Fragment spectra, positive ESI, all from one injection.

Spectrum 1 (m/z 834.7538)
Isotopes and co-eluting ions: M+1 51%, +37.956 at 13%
834.751:72[precursor] 734.691:8 592.532:8[C37H70NO4+] 589.517:36 577.516:10 575.504:36[C37H67O4+] 563.503:100 561.489:59[C36H65O4+] 549.487:76 547.468:12 537.483:13 535.471:82 523.470:9 521.455:11 339.289:7 313.273:10 265.253:9[C18H33O+] 149.132:8[C11H17+] 137.133:11[C10H17+] 135.116:20[C10H15+] 123.117:13[C9H15+] 121.101:24[C9H13+] 111.117:14[C8H15+] 111.080:10[C7H11O+] 109.101:31[C8H13+] 97.102:35[C7H13+] 97.039:8 96.109:7 95.086:48[C7H11+] 88.113:7[C5H14N+] 85.102:21[C6H13+] 83.086:36[C6H11+] 81.070:39[C6H9+] 71.086:25[C5H11+] 69.070:31[C5H9+] 67.055:23[C5H7+]
What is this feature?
Level 3: TG 49:2 | C52H96O6 | [M+NH4]+. It comes off at 16.3 min. CE 30.

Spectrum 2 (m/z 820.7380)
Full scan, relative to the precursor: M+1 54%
603.529:8 577.517:21 575.503:47[C37H67O4+] 551.503:7 549.571:6 549.487:100 547.472:40 523.470:19 521.456:74 313.272:9 285.241:6 237.221:8 219.211:9[C16H27+] 211.205:5 202.047:6 184.073:8 149.132:8[C11H17+] 137.132:11[C10H17+] 135.117:21[C10H15+] 123.117:13[C9H15+] 121.101:30[C9H13+] 111.117:9[C8H15+] 109.102:26[C8H13+] 107.086:9[C8H11+] 97.102:20[C7H13+] 97.035:16 95.086:45[C7H11+] 93.070:10[C7H9+] 85.102:16[C6H13+] 83.086:28[C6H11+] 81.070:35[C6H9+] 71.086:24[C5H11+] 69.071:28[C5H9+] 67.055:25[C5H7+] 61.054:5 57.071:30[C4H9+]
What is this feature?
Level 3: TG 48:2 | C51H94O6 | [M+NH4]+. It comes off at 16.4 min. CE 30.

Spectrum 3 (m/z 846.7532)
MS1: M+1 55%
661.605:13 603.530:14 601.518:20 577.516:14 575.502:100 573.487:37 549.488:44[C35H65O4+] 547.471:66 523.471:14 521.456:9 339.289:9 313.273:10 311.258:13[C19H35O3+] 237.221:8 184.073:33 163.148:7[C12H19+] 149.132:13[C11H17+] 137.132:9[C10H17+] 135.117:20[C10H15+] 123.117:13[C9H15+] 121.101:28[C9H13+] 111.117:9[C8H15+] 111.081:8[C7H11O+] 109.101:31[C8H13+] 107.086:11[C8H11+] 97.102:27[C7H13+] 97.040:13 97.033:7 95.086:49[C7H11+] 93.070:18[C7H9+] 85.102:16[C6H13+] 83.086:26[C6H11+] 81.070:49[C6H9+] 71.086:17[C5H11+] 69.071:23[C5H9+] 67.055:24[C5H7+]
What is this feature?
triacylglycerol; TG 50:3; C53H96O6; [M+NH4]+. It comes off at 16.4 min. CE 30.

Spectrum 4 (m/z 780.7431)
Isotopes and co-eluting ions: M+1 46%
563.537:9 535.508:100[C35H67O3+] 521.455:7 509.489:16 507.480:21[C33H63O3+] 495.439:12 481.459:11 425.705:4 244.043:3 211.205:6 163.148:3 146.876:3 123.117:4[C9H15+] 111.117:15[C8H15+] 109.101:8[C8H13+] 99.117:5[C7H15+] 97.102:19[C7H13+] 97.037:7 95.086:11[C7H11+] 85.102:27[C6H13+] 83.086:28[C6H11+] 81.070:11[C6H9+] 74.097:5 71.086:42[C5H11+] 69.071:30[C5H9+] 57.071:42[C4H9+] 57.034:12[C3H5O+] 55.055:8[C4H7+]
Identity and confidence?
Likely formula C49H94O5 ([M+NH4]+, ion C49H98NO5+). Confidence 0.94. It comes off at 16.5 min. CE 30.

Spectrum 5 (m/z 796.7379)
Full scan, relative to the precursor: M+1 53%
579.531:4 551.503:67 523.471:100 495.439:15 239.237:6[C16H31O+] 211.205:6 137.133:4 123.117:6[C9H15+] 111.117:3 109.101:13[C8H13+] 97.101:8[C7H13+] 97.039:4 95.086:24[C7H11+] 85.102:17[C6H13+] 83.086:10[C6H11+] 81.070:14[C6H9+] 71.086:25[C5H11+] 69.071:8[C5H9+] 67.055:8[C5H7+] 57.071:31[C4H9+]
What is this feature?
triacylglycerol; TG 46:0; C49H94O6; [M+NH4]+. It comes off at 16.6 min. CE 30.

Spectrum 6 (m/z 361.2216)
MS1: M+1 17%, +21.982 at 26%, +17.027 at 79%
259.153:4 185.081:60[C9H13O4+] 157.013:8[C6H5O5+] 139.003:3 129.018:100[C5H5O4+] 97.034:4 57.071:3[C4H9+ from *CCCC]
Which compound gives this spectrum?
[M+H]+, C18H32O7, CCCCOC(=O)CC(O)(CC(=O)OCCCC)C(=O)OCCCC, Tributyl citrate [level 2]. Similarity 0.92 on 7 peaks. It comes off at 16.6 min. CE 30.

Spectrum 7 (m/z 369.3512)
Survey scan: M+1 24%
369.351:100[precursor] 287.273:4 273.256:3 259.242:7[C19H31+] 257.227:5[C19H29+] 243.210:8 233.226:5[C17H29+] 229.195:4[C17H25+] 217.194:5 215.179:10 203.179:7[C15H23+] 201.164:5[C15H21+] 189.164:8[C14H21+] 175.148:13[C13H19+] 163.148:7[C12H19+] 161.132:29[C12H17+] 149.132:14[C11H17+] 147.117:29[C11H15+] 135.117:20[C10H15+] 133.101:7[C10H13+] 123.117:8[C9H15+] 121.101:9[C9H13+] 119.085:6[C9H11+] 111.117:5[C8H15+] 109.101:22[C8H13+] 107.086:8[C8H11+] 105.070:6[C8H9+] 97.101:7[C7H13+] 95.086:22[C7H11+] 93.070:4[C7H9+] 83.086:9[C6H11+] 81.070:17[C6H9+] 71.086:5[C5H11+] 69.071:6[C5H9+] 67.055:4[C5H7+] 57.071:6[C4H9+]
Identity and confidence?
The ion is C27H45+. Likely class: Steroids and steroid derivatives. May be an in-source fragment. Confidence 1.00. It comes off at 16.7 min. CE 30.

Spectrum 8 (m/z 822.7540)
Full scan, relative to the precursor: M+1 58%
605.550:3 577.519:64[C37H69O4+] 551.503:35[C35H67O4+] 549.572:4 549.487:100 523.472:62[C33H63O4+] 521.454:8 495.442:3 455.206:2 313.274:5[C19H37O3+] 265.252:4[C18H33O+] 239.236:6 211.206:5[C14H27O+] 184.073:3 149.133:5[C11H17+] 137.132:5[C10H17+] 135.117:7[C10H15+] 123.117:11[C9H15+] 121.101:11[C9H13+] 121.094:2 111.117:5[C8H15+] 109.101:16[C8H13+] 107.086:2 97.102:17[C7H13+] 97.035:12 95.086:36[C7H11+] 93.070:6[C7H9+] 85.102:18[C6H13+] 83.086:19[C6H11+] 81.070:23[C6H9+] 79.055:3 71.086:33[C5H11+] 69.071:16[C5H9+] 67.055:12[C5H7+] 61.054:5 57.071:29[C4H9+]
Which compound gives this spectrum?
triacylglycerol; TG 48:1; C51H96O6; [M+NH4]+. It comes off at 16.7 min. CE 30.

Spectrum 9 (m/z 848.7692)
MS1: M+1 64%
603.535:29[C39H71O4+] 577.518:59 575.502:50 551.507:12 549.487:100 547.469:5 523.471:4 339.290:5[C21H39O3+] 313.273:7 265.252:7[C18H33O+] 239.237:4 237.221:4 211.205:3 149.132:6[C11H17+] 137.132:6[C10H17+] 135.116:11[C10H15+] 123.117:9[C9H15+] 121.101:15[C9H13+] 111.117:6[C8H15+] 111.081:4[C7H11O+] 109.101:19[C8H13+] 107.086:5[C8H11+] 97.102:16[C7H13+] 97.065:2 97.041:5 97.034:6 95.086:31[C7H11+] 93.070:6[C7H9+] 85.102:12[C6H13+] 83.086:21[C6H11+] 81.070:28[C6H9+] 79.055:4 71.086:18[C5H11+] 69.071:18[C5H9+] 67.055:15[C5H7+] 61.054:5
What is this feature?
Level 3: TG 50:2 | C53H98O6 | [M+NH4]+. It comes off at 16.7 min. CE 30.

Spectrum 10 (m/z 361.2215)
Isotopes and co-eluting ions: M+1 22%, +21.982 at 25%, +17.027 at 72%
259.153:4 185.081:65[C9H13O4+] 157.013:8[C6H5O5+] 139.002:4 129.018:100[C5H5O4+] 111.008:2[C5H3O3+] 68.998:2[C3HO2+] 57.071:3[C4H9+ from *CCCC]
Annotation?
[M+H]+ of Tributyl citrate (C18H32O7); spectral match. CCCCOC(=O)CC(O)(CC(=O)OCCCC)C(=O)OCCCC. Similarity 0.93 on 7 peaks. It comes off at 16.8 min. CE 30.

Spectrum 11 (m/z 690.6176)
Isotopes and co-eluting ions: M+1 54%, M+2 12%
369.351:100 287.273:4 259.242:4 257.226:4 247.242:4 243.210:6 233.226:3 229.195:3 219.210:2 217.195:2 215.179:4 203.179:4[C15H23+] 189.163:5[C14H21+] 175.148:7[C13H19+] 165.164:2 161.132:18[C12H17+] 149.132:7[C11H17+] 147.117:17[C11H15+] 137.132:2 135.117:12[C10H15+] 133.101:4 123.117:5[C9H15+] 121.101:5[C9H13+] 111.117:4 109.101:10[C8H13+] 107.086:3 105.070:3 97.102:5[C7H13+] 95.086:9[C7H11+] 85.102:2 83.086:6[C6H11+] 81.070:8[C6H9+] 71.086:4[C5H11+] 69.071:4 67.055:2 57.071:3
What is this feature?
[M+NH4]+ of CE 20:4, C47H76O2 (rule-based lipid annotation). It comes off at 16.9 min. CE 30.

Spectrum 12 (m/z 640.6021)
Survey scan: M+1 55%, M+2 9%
369.399:3 369.351:100 287.272:3 259.241:5 257.226:4 243.210:6 219.210:4 217.195:3 215.179:8[C16H23+] 203.180:5[C15H23+] 189.164:5[C14H21+] 175.148:10[C13H19+] 165.163:4 163.148:3 161.132:22[C12H17+] 149.132:8[C11H17+] 147.117:19[C11H15+] 135.117:14[C10H15+] 133.101:4[C10H13+] 123.117:5[C9H15+] 121.101:7[C9H13+] 119.086:5[C9H11+] 111.117:4[C8H15+] 109.102:14[C8H13+] 107.086:4 105.070:3 97.102:6[C7H13+] 95.086:13[C7H11+] 93.070:3 85.102:4 83.086:5[C6H11+] 81.070:7[C6H9+] 75.044:3 71.086:8[C5H11+] 69.070:6[C5H9+] 57.071:8[C4H9+]
Identity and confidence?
Fragments are those of a cholesteryl ester. Mass fits CE 16:1, C43H74O2, as [M+NH4]+. It comes off at 17.0 min. CE 30.

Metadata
Sample origin: Mus musculus
Instrument: Thermo Q Exactive Plus Orbitrap
Time: 48 hours after transfection
Material: Neuro2A cells
Method: positive ionization, reversed phase lipidomics
Strain: N2A Piezo1 knockout cell line
Sample: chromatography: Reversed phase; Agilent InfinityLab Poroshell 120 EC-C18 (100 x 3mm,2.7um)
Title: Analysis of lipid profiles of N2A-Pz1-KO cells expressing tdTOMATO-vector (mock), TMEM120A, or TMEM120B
